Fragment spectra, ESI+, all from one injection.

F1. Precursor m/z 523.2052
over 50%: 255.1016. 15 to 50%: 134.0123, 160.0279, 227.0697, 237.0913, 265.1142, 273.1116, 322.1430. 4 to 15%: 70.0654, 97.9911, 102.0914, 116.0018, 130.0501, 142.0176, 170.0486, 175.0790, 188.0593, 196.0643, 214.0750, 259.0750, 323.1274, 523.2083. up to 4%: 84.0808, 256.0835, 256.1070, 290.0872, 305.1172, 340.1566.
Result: Unknown. RT 1.7 min.

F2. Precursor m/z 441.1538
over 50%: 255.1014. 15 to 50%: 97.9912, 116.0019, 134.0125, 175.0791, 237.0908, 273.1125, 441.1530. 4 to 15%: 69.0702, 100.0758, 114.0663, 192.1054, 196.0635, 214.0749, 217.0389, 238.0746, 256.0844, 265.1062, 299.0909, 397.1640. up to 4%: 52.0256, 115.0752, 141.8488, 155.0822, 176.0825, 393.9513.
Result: Unknown. RT 1.7 min.

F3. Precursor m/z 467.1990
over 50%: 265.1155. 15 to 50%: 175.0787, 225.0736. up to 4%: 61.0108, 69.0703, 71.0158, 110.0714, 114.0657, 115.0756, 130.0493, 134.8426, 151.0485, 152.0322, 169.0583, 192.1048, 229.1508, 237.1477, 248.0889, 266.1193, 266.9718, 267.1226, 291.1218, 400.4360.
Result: No confident match or formula. RT 1.7 min.

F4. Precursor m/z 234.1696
over 50%: 61.0400, 181.1223 [C11H17O2+], 199.1329 [C11H19O3+]. 15 to 50%: 60.0449, 71.0494 [C4H7O+], 81.0336 [C5H5O+], 84.0809, 87.0264, 93.0699 [C7H9+], 95.0855 [C7H11+], 100.0757, 105.0698 [C8H9+], 107.0856 [C8H11+], 113.0960 [C7H13O+], 121.1010 [C9H13+], 122.0269, 135.0804 [C9H11O+], 135.1168 [C10H15+], 145.1013 [C11H13+], 153.0908 [C9H13O2+], 153.1275 [C10H17O+], 163.1118 [C11H15O+], 187.1238, 188.0731, 188.1267, 198.1488 [C11H20NO2+], 216.1591 [C11H22NO3+], 234.1703 [precursor].
Result: Ion formula C11H24NO4+; adduct and structure open. Estimated probability 0.99. RT 1.7 min.

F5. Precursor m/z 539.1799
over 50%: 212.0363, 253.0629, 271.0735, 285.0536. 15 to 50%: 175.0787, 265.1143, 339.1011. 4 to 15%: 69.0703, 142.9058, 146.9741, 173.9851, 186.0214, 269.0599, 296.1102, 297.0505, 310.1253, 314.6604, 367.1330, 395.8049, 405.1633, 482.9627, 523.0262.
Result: Unassigned. RT 1.8 min.

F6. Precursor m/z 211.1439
over 50%: 70.0654 [C4H8N+]. 15 to 50%: 86.0601 [C4H8NO+], 98.0600 [C5H8NO+], 114.0549 [C5H8NO2+], 127.0865 [C6H11N2O+], 211.1434 [precursor]. 4 to 15%: 99.0916 [C5H11N2+], 111.0441 [C6H7O2+], 150.9356, 155.0815 [C7H11N2O2+], 164.0820, 168.9461, 194.0935. up to 4%: 61.0400, 68.0498, 71.0687, 82.0653, 85.0398, 113.0342, 141.1018, 152.0702, 165.1023, 166.0683, 183.1498.
Result: Ion C11H19N2O2+, likely [M+H]+ of C11H18N2O2; structure open. Estimated probability 0.91. RT 1.8 min.
Candidates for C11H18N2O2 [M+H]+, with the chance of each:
  Cyclo(proline-leucine), CC(C)CC1NC(=O)C2CCCN2C1=O, p=30%
  something else, p=70%

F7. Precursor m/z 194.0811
over 50%: 76.0395 [C2H6NO2+], 91.0542 [C7H7+ benzyl/tropylium]. 4 to 15%: 119.0491, 120.0443, 135.0440 [C8H7O2+]. up to 4%: 58.0656 [C3H8N+], 61.0400, 69.0702, 70.0655, 89.0599, 92.0574, 98.9864, 105.0334, 110.0598, 116.9970, 120.0808 [C8H10N+], 133.1006, 135.0078, 138.0548, 138.0660, 139.1232, 148.0756, 148.1115, 149.0709, 166.0860, 175.0780, 177.0543, 177.0738.
Result: C10H11NO3, seen as [M+H]+. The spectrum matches Phenylacetylglycine, O=C(O)CN=C(O)Cc1ccccc1 (MSI level 2). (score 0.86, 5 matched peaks). RT 1.8 min.

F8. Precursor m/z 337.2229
over 50%: 100.0757 [C5H10NO+], 221.1286 [C12H17N2O2+], 337.2231 [precursor]. 4 to 15%: 61.0401, 114.0661 [C4H8N3O+], 162.0548 [C9H8NO2+], 175.0788, 203.1178 [C12H15N2O+], 222.1316, 319.2141. up to 4%: 69.0701, 70.0654, 72.0446, 85.0285, 86.0964, 97.0646, 101.0791, 115.0751, 120.0813, 130.0501, 130.0650, 169.1335, 222.1115, 236.0225, 254.0328, 320.1534, 320.1960.
Result: Tentative composition C17H29N4O3+. Estimated probability 0.83. RT 1.9 min.

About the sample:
Sample origin: Homo sapiens
MS platform: Q Exactive
Preparation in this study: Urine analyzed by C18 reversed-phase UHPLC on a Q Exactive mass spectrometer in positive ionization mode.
Material: urine
Method: C18 RP-UHPLC positive mode, Q Exactive
Clinical group: type 1 diabetes
Study: SEED Grants - - Urine
MassIVE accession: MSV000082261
